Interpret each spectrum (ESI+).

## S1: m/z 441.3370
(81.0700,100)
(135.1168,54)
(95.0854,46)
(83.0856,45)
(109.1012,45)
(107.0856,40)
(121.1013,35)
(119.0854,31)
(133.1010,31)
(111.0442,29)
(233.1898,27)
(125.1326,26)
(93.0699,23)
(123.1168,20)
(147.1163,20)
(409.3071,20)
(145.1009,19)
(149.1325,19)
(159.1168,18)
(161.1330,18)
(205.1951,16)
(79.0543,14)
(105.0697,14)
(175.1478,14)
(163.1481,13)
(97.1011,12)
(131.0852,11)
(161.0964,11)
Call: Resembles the [M+H-2H2O]+ spectrum of Obeticholic acid (CCC1C(O)C2C3CCC(C(C)CCC(=O)O)C3(C)CCC2C2(C)CCC(O)CC12, m/z 385.3101); the precursor differs by +C3H4O. That gives C29H45O3+. The link is tentative. Retention time: 12.4 min.
Peaks:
  79.0543 C6H7+
  81.0700 C6H9+
  83.0856 C6H11+
  93.0699 C7H9+
  95.0854 C7H11+
  97.1011 C7H13+
  105.0697 C8H9+
  107.0856 C8H11+
  109.1012 C8H13+
  119.0854 C9H11+
  123.1168 C9H15+
  131.0852 C10H11+
  135.1168 C10H15+
  147.1163 C11H15+
  149.1325 C11H17+
  159.1168 C12H15+
  161.0964 C11H13O+
  161.1330 C12H17+
  163.1481 C12H19+
  175.1478 C13H19+
  233.1898 C16H25O+

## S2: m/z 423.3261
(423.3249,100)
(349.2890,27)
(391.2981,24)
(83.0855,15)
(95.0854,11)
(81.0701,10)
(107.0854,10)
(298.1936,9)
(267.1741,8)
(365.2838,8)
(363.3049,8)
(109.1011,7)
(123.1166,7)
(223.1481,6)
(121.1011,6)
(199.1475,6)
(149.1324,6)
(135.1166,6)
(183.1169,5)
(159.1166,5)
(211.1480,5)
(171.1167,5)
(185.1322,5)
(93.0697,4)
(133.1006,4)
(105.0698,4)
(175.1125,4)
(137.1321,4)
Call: Ion C29H43O2+, likely [M+H-2H2O]+ of C29H46O4; structure open. Class: Steroids and steroid derivatives. Retention time: 12.4 min.
Peaks:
  81.0701 C6H9+
  83.0855 C6H11+
  93.0697 C7H9+
  95.0854 C7H11+
  105.0698 C8H9+
  107.0854 C8H11+
  109.1011 C8H13+
  123.1166 C9H15+
  135.1166 C10H15+
  137.1321 C10H17+
  149.1324 C11H17+
  159.1166 C12H15+
  171.1167 C13H15+
  175.1125 C12H15O+
  183.1169 C14H15+
  185.1322 C14H17+
  199.1475 C15H19+
  211.1480 C16H19+
  223.1481 C17H19+
  267.1741 C19H23O+
  298.1936 C20H26O2+•
  349.2890 C26H37+ loss of C3H6O2
  363.3049 C27H39+ loss of C2H4O2
  365.2838 C26H37O+ loss of C3H6O
  391.2981 C28H39O+ loss of CH4O
  423.3249 precursor

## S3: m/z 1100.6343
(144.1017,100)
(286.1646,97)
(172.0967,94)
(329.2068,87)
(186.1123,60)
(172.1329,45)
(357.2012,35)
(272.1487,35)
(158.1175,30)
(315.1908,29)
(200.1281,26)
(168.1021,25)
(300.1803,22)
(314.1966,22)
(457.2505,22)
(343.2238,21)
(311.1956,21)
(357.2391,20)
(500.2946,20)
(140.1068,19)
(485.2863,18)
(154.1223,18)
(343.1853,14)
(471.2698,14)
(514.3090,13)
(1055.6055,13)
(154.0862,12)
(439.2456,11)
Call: Ion C52H90N7O18+, likely [M+NH4]+ of C52H86N6O18; structure open. Class: Peptidomimetics. Retention time: 12.3 min.
Peaks:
  140.1068 C8H14NO+
  144.1017 C7H14NO2+
  154.0862 C8H12NO2+
  154.1223 C9H16NO+
  158.1175 C8H16NO2+
  168.1021 C9H14NO2+
  172.0967 C8H14NO3+
  172.1329 C9H18NO2+
  186.1123 C9H16NO3+
  200.1281 C10H18NO3+
  272.1487 C13H22NO5+
  286.1646 C14H24NO5+
  300.1803 C15H26NO5+
  311.1956 C16H27N2O4+
  315.1908 C15H27N2O5+
  329.2068 C16H29N2O5+
  343.1853 C16H27N2O6+
  357.2012 C17H29N2O6+
  439.2456 C23H31N6O3+
  457.2505 C17H37N4O10+
  500.2946 C36H38NO+

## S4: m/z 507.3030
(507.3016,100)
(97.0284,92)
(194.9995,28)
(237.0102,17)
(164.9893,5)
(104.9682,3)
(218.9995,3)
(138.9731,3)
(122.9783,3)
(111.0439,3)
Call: Not annotated. Retention time: 12.4 min.

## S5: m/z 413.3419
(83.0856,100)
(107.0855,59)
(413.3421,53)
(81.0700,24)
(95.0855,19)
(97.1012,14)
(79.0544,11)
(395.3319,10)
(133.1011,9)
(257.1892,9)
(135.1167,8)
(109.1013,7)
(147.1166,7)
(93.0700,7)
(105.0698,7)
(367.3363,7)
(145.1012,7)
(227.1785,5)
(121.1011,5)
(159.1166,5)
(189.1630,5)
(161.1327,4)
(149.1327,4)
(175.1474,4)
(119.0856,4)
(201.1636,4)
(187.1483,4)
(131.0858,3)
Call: Composition C28H45O2+; not identified further. Retention time: 12.3 min.
Peaks:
  79.0544 C6H7+
  81.0700 C6H9+
  83.0856 C6H11+
  93.0700 C7H9+
  95.0855 C7H11+
  97.1012 C7H13+
  105.0698 C8H9+
  107.0855 C8H11+
  109.1013 C8H13+
  135.1167 C10H15+
  147.1166 C11H15+
  149.1327 C11H17+
  159.1166 C12H15+
  161.1327 C12H17+
  175.1474 C13H19+
  189.1630 C14H21+
  227.1785 C17H23+
  257.1892 C18H25O+
  367.3363 C27H43+ loss of CH2O2
  395.3319 C28H43O+ loss of H2O
  413.3421 precursor

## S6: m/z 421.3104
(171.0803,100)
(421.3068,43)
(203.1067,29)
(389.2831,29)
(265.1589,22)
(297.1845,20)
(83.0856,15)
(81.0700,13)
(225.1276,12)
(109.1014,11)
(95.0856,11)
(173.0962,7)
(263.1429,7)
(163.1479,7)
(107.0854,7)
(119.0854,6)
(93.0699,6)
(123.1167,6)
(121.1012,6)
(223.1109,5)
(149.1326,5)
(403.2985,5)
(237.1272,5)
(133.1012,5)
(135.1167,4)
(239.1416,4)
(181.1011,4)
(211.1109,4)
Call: Best ion formula, uncertain: C29H41O2+. Retention time: 12.3 min.
Peaks:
  81.0700 C6H9+
  83.0856 C6H11+
  93.0699 C7H9+
  95.0856 C7H11+
  107.0854 C8H11+
  109.1014 C8H13+
  119.0854 C9H11+
  123.1167 C9H15+
  135.1167 C10H15+
  149.1326 C11H17+
  163.1479 C12H19+
  171.0803 C12H11O+
  173.0962 C12H13O+
  181.1011 C14H13+
  203.1067 C13H15O2+
  223.1109 C16H15O+
  225.1276 C16H17O+
  237.1272 C17H17O+
  263.1429 C19H19O+
  265.1589 C19H21O+
  297.1845 C20H25O2+
  389.2831 C28H37O+ loss of CH4O
  403.2985 C29H39O+ loss of H2O
  421.3068 precursor

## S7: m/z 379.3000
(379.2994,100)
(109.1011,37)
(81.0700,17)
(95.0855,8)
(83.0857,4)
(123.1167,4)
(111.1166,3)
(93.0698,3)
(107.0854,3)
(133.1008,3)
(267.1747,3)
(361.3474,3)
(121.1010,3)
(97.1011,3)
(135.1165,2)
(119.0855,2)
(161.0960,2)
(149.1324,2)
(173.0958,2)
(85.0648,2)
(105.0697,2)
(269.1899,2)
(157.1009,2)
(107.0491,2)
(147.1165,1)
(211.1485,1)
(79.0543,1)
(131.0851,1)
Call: Composition C27H39O+; not identified further. Class: Steroids and steroid derivatives. Retention time: 12.3 min.
Peaks:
  81.0700 C6H9+
  83.0857 C6H11+
  85.0648 C5H9O+
  93.0698 C7H9+
  95.0855 C7H11+
  97.1011 C7H13+
  105.0697 C8H9+
  107.0491 C7H7O+
  107.0854 C8H11+
  109.1011 C8H13+
  111.1166 C8H15+
  119.0855 C9H11+
  123.1167 C9H15+
  135.1165 C10H15+
  149.1324 C11H17+
  157.1009 C12H13+
  161.0960 C11H13O+
  173.0958 C12H13O+
  267.1747 C19H23O+
  269.1899 C19H25O+
  379.2994 precursor

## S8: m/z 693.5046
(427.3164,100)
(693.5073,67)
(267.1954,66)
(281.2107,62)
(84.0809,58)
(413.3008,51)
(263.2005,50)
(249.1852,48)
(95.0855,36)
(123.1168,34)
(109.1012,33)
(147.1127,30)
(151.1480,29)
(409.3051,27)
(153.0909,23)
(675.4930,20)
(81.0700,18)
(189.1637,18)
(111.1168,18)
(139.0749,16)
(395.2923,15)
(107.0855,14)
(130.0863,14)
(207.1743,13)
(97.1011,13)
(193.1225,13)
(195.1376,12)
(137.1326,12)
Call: Ion C39H69N2O8+, likely [M+H]+ of C39H68N2O8; structure open. Retention time: 12.0 min.
Peaks:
  81.0700 C6H9+
  84.0809 C5H10N+
  95.0855 C7H11+
  97.1011 C7H13+
  107.0855 C8H11+
  109.1012 C8H13+
  111.1168 C8H15+
  123.1168 C9H15+
  130.0863 C6H12NO2+
  137.1326 C10H17+
  139.0749 C8H11O2+
  147.1127 C6H15N2O2+
  151.1480 C11H19+
  153.0909 C9H13O2+
  189.1637 C14H21+
  193.1225 C12H17O2+
  195.1376 C12H19O2+
  207.1743 C14H23O+
  249.1852 C16H25O2+
  263.2005 C17H27O2+
  267.1954 C16H27O3+
  281.2107 C17H29O3+
  409.3051 C23H41N2O4+
  413.3008 C22H41N2O5+
  427.3164 C23H43N2O5+
  675.4930 C39H67N2O7+ loss of H2O
  693.5073 precursor

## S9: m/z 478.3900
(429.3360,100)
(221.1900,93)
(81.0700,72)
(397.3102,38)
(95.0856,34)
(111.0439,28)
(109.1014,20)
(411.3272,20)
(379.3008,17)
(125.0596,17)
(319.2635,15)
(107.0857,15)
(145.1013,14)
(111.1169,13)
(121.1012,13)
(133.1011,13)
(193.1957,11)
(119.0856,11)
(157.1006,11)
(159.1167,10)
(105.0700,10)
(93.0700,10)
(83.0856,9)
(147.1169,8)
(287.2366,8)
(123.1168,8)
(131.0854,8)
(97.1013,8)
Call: Ion C29H52NO4+, likely [M+NH4]+ of C29H48O4; structure open. Retention time: 12.5 min.
Peaks:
  81.0700 C6H9+
  83.0856 C6H11+
  93.0700 C7H9+
  95.0856 C7H11+
  97.1013 C7H13+
  105.0700 C8H9+
  107.0857 C8H11+
  109.1014 C8H13+
  111.0439 C6H7O2+
  111.1169 C8H15+
  119.0856 C9H11+
  123.1168 C9H15+
  125.0596 C7H9O2+
  131.0854 C10H11+
  147.1169 C11H15+
  157.1006 C12H13+
  159.1167 C12H15+
  193.1957 C14H25+
  221.1900 C15H25O+
  287.2366 C20H31O+
  319.2635 C21H35O2+
  379.3008 C27H39O+ loss of C2H13NO3
  397.3102 C27H41O2+ loss of C2H11NO2
  429.3360 C28H45O3+ loss of CH7NO

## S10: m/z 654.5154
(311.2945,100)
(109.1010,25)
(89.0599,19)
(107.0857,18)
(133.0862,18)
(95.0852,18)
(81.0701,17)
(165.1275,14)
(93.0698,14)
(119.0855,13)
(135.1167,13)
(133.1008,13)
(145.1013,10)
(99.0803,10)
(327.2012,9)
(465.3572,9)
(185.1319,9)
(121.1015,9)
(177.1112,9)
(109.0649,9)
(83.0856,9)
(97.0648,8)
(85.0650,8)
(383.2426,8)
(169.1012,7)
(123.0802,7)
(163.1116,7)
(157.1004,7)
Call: Ion C34H72NO10+, likely [M+NH4]+ of C34H68O10; structure open. Retention time: 12.0 min.
Ranked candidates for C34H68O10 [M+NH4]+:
  CCCCCCCCCCCCCCCCCC(=O)OCCOCCOCCOCCOCCOCCOCCOCCO 26%
  other 74%
Peaks:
  81.0701 C6H9+
  83.0856 C6H11+
  85.0650 C5H9O+
  93.0698 C7H9+
  95.0852 C7H11+
  97.0648 C6H9O+
  99.0803 C6H11O+
  107.0857 C8H11+
  109.0649 C7H9O+
  109.1010 C8H13+
  119.0855 C9H11+
  135.1167 C10H15+
  157.1004 C12H13+
  163.1116 C11H15O+
  165.1275 C11H17O+
  169.1012 C13H13+
  185.1319 C14H17+
  311.2945 C20H39O2+
  327.2012 C14H31O8+

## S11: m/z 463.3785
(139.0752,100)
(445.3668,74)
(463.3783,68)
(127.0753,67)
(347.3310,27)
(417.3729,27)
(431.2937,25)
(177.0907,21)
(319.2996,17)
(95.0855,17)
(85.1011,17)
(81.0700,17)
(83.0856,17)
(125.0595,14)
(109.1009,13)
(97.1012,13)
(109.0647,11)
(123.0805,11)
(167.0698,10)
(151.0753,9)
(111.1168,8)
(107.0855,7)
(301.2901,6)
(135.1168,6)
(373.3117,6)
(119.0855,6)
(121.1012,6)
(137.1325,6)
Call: Composition C29H51O4+; not identified further. Retention time: 12.2 min.
Peaks:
  81.0700 C6H9+
  83.0856 C6H11+
  85.1011 C6H13+
  95.0855 C7H11+
  97.1012 C7H13+
  107.0855 C8H11+
  109.0647 C7H9O+
  109.1009 C8H13+
  111.1168 C8H15+
  119.0855 C9H11+
  125.0595 C7H9O2+
  127.0753 C7H11O2+
  135.1168 C10H15+
  137.1325 C10H17+
  139.0752 C8H11O2+
  151.0753 C9H11O2+
  167.0698 C9H11O3+
  177.0907 C11H13O2+
  319.2996 C22H39O+
  347.3310 C24H43O+
  417.3729 C28H49O2+ loss of CH2O2
  445.3668 C29H49O3+ loss of H2O
  463.3783 precursor

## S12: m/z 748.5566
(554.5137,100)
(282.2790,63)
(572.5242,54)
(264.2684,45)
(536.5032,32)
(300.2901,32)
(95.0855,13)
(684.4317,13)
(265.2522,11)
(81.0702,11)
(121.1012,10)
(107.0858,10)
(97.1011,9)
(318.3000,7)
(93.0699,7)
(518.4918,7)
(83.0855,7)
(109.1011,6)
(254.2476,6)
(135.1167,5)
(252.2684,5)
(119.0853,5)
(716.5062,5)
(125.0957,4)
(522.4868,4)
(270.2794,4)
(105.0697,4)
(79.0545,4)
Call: Ion C40H78NO11+, likely [M+H]+ of C40H77NO11; structure open. Class: Sphingolipids. Retention time: 12.1 min.
Ranked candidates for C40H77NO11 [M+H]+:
  CCCCCCCCCCCCCCC(O)C(=O)NC(COC1OC(C(=O)O)C(O)C(O)C1O)C(O)C(O)CCCCCCCCCCCCCC (in silico) 15%
  CCCCCCCCCCCCCCC(O)C(=O)NC(COC1OC(C(=O)O)C(O)C(O)C1O)C(O)C(O)CCCCCCCCCCCC(C)C (in silico) 4%
  other 81%
Peaks:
  81.0702 C6H9+
  83.0855 C6H11+
  93.0699 C7H9+
  95.0855 C7H11+
  97.1011 C7H13+
  107.0858 C8H11+
  109.1011 C8H13+
  119.0853 C9H11+
  125.0957 C8H13O+
  135.1167 C10H15+
  252.2684 C17H34N+
  254.2476 C16H32NO+
  264.2684 C18H34N+
  265.2522 C18H33O+
  282.2790 C18H36NO+
  300.2901 C18H38NO2+
  318.3000 C18H40NO3+
  518.4918 C34H64NO2+
  522.4868 C33H64NO3+
  536.5032 C34H66NO3+
  554.5137 C34H68NO4+
  572.5242 C34H70NO5+

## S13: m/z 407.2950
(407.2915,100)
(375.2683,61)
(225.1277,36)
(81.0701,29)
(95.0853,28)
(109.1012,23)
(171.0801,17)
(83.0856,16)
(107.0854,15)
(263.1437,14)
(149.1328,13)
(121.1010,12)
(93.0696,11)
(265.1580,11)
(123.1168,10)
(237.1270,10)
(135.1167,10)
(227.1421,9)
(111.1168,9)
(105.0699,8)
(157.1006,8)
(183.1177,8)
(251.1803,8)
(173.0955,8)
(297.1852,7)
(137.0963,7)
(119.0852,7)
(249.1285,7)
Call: No annotation. Retention time: 12.0 min.

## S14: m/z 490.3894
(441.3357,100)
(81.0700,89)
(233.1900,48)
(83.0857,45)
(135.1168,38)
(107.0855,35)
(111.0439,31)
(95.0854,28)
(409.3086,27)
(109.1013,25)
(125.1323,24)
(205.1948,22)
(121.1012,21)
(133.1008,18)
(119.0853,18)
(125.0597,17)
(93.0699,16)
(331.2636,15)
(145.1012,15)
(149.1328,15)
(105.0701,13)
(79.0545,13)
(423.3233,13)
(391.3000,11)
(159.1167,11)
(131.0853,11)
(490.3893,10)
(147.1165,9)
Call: Ion C30H52NO4+, likely [M+NH4]+ of C30H48O4; structure open. Retention time: 12.4 min.
Peaks:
  79.0545 C6H7+
  81.0700 C6H9+
  83.0857 C6H11+
  93.0699 C7H9+
  95.0854 C7H11+
  105.0701 C8H9+
  107.0855 C8H11+
  109.1013 C8H13+
  111.0439 C6H7O2+
  119.0853 C9H11+
  125.0597 C7H9O2+
  125.1323 C9H17+
  131.0853 C10H11+
  135.1168 C10H15+
  147.1165 C11H15+
  149.1328 C11H17+
  159.1167 C12H15+
  205.1948 C15H25+
  233.1900 C16H25O+
  331.2636 C22H35O2+
  391.3000 C28H39O+ loss of C2H13NO3
  409.3086 C28H41O2+ loss of C2H11NO2
  441.3357 C29H45O3+ loss of CH7NO
  490.3893 precursor

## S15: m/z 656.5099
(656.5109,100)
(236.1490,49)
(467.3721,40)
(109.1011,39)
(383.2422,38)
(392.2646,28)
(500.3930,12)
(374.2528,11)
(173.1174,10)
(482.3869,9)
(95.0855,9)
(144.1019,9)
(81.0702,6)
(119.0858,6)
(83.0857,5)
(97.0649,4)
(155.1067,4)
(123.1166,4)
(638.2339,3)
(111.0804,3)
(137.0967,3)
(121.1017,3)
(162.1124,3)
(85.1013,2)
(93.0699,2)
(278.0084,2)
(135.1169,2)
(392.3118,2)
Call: Composition C37H70NO8+; not identified further. Retention time: 12.5 min.
Peaks:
  81.0702 C6H9+
  83.0857 C6H11+
  85.1013 C6H13+
  93.0699 C7H9+
  95.0855 C7H11+
  97.0649 C6H9O+
  109.1011 C8H13+
  111.0804 C7H11O+
  119.0858 C9H11+
  123.1166 C9H15+
  135.1169 C10H15+
  137.0967 C9H13O+
  155.1067 C9H15O2+
  162.1124 C7H16NO3+
  173.1174 C9H17O3+
  236.1490 C10H22NO5+
  374.2528 C19H36NO6+
  383.2422 C21H35O6+
  392.2646 C19H38NO7+
  467.3721 C28H51O5+
  500.3930 C28H54NO6+
  656.5109 precursor

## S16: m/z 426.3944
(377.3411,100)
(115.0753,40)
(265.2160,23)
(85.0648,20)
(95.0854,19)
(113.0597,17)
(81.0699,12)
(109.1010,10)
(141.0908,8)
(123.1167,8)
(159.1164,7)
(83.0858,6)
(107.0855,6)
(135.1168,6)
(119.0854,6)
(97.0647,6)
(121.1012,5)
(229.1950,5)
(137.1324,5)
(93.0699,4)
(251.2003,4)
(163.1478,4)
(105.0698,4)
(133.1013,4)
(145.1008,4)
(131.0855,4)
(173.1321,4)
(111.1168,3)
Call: Best ion formula, uncertain: C26H52NO3+. Retention time: 12.0 min.
Peaks:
  81.0699 C6H9+
  83.0858 C6H11+
  85.0648 C5H9O+
  93.0699 C7H9+
  95.0854 C7H11+
  97.0647 C6H9O+
  105.0698 C8H9+
  107.0855 C8H11+
  109.1010 C8H13+
  113.0597 C6H9O2+
  115.0753 C6H11O2+
  119.0854 C9H11+
  123.1167 C9H15+
  135.1168 C10H15+
  137.1324 C10H17+
  141.0908 C8H13O2+
  159.1164 C12H15+
  163.1478 C12H19+
  229.1950 C17H25+
  377.3411 C25H45O2+ loss of CH7NO

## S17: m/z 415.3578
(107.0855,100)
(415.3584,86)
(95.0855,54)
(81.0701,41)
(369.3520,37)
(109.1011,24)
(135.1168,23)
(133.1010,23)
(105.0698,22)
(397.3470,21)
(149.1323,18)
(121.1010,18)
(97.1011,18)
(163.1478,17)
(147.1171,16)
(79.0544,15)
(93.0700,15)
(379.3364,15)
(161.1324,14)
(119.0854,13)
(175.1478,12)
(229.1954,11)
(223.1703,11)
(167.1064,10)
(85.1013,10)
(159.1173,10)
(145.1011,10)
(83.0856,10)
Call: Composition C28H47O2+; not identified further. Retention time: 12.5 min.
Peaks:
  79.0544 C6H7+
  81.0701 C6H9+
  83.0856 C6H11+
  85.1013 C6H13+
  93.0700 C7H9+
  95.0855 C7H11+
  97.1011 C7H13+
  105.0698 C8H9+
  107.0855 C8H11+
  109.1011 C8H13+
  119.0854 C9H11+
  135.1168 C10H15+
  147.1171 C11H15+
  149.1323 C11H17+
  159.1173 C12H15+
  161.1324 C12H17+
  163.1478 C12H19+
  167.1064 C10H15O2+
  175.1478 C13H19+
  229.1954 C17H25+
  369.3520 C27H45+ loss of CH2O2
  379.3364 C28H43+ loss of 2 H2O
  397.3470 C28H45O+ loss of H2O
  415.3584 precursor

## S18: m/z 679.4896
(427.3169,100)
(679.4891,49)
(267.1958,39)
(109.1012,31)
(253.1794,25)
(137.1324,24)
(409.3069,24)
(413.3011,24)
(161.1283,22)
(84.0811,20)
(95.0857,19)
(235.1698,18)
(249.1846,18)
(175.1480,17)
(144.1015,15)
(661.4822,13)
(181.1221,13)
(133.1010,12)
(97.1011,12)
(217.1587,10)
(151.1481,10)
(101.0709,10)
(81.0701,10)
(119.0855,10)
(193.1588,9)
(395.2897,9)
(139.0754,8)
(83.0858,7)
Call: Best ion formula, uncertain: C38H67N2O8+. Retention time: 12.1 min.
Peaks:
  81.0701 C6H9+
  83.0858 C6H11+
  84.0811 C5H10N+
  95.0857 C7H11+
  97.1011 C7H13+
  101.0709 C4H9N2O+
  109.1012 C8H13+
  119.0855 C9H11+
  137.1324 C10H17+
  139.0754 C8H11O2+
  144.1015 C7H14NO2+
  151.1481 C11H19+
  161.1283 C7H17N2O2+
  175.1480 C13H19+
  181.1221 C11H17O2+
  193.1588 C13H21O+
  217.1587 C15H21O+
  235.1698 C15H23O2+
  249.1846 C16H25O2+
  253.1794 C15H25O3+
  267.1958 C16H27O3+
  395.2897 C22H39N2O4+
  409.3069 C23H41N2O4+
  413.3011 C22H41N2O5+
  427.3169 C23H43N2O5+
  679.4891 precursor

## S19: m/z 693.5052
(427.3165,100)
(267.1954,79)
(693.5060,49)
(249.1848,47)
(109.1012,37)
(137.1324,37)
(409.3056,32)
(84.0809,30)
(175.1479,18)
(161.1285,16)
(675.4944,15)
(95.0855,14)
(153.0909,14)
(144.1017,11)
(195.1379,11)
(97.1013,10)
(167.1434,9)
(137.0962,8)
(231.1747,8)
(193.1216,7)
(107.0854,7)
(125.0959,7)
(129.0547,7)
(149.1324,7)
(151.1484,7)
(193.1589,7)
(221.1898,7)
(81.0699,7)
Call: Ion C39H69N2O8+; neutral C39H68N2O8, RDBE 7; structure open. Retention time: 12.4 min.
Peaks:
  81.0699 C6H9+
  84.0809 C5H10N+
  95.0855 C7H11+
  97.1013 C7H13+
  107.0854 C8H11+
  109.1012 C8H13+
  125.0959 C8H13O+
  129.0547 C6H9O3+
  137.0962 C9H13O+
  137.1324 C10H17+
  144.1017 C7H14NO2+
  149.1324 C11H17+
  151.1484 C11H19+
  153.0909 C9H13O2+
  161.1285 C7H17N2O2+
  167.1434 C11H19O+
  175.1479 C13H19+
  193.1216 C12H17O2+
  193.1589 C13H21O+
  195.1379 C12H19O2+
  221.1898 C15H25O+
  231.1747 C16H23O+
  249.1848 C16H25O2+
  267.1954 C16H27O3+
  409.3056 C23H41N2O4+
  427.3165 C23H43N2O5+
  675.4944 C39H67N2O7+ loss of H2O
  693.5060 precursor

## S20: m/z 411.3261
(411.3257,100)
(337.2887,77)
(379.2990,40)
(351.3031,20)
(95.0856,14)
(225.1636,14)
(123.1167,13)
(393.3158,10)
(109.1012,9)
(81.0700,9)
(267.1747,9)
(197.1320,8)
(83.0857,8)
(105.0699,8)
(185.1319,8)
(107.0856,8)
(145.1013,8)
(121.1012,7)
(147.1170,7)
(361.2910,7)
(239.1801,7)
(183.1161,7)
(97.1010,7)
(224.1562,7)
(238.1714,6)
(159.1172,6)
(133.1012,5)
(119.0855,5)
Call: Composition C28H43O2+; not identified further. Retention time: 12.4 min.
Peaks:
  81.0700 C6H9+
  83.0857 C6H11+
  95.0856 C7H11+
  97.1010 C7H13+
  105.0699 C8H9+
  107.0856 C8H11+
  109.1012 C8H13+
  119.0855 C9H11+
  123.1167 C9H15+
  147.1170 C11H15+
  159.1172 C12H15+
  183.1161 C14H15+
  185.1319 C14H17+
  197.1320 C15H17+
  225.1636 C17H21+
  239.1801 C18H23+
  267.1747 C19H23O+
  337.2887 C25H37+ loss of C3H6O2
  379.2990 C27H39O+ loss of CH4O
  393.3158 C28H41O+ loss of H2O
  411.3257 precursor

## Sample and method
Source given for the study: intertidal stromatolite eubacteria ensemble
Mass spectrometer: Q Exactive
Study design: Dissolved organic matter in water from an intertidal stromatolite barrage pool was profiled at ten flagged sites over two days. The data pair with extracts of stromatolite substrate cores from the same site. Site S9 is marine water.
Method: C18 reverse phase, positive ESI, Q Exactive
Setting: stromatolite barrage pool
Material: pool water (dissolved organic matter)
Site: S7
Study: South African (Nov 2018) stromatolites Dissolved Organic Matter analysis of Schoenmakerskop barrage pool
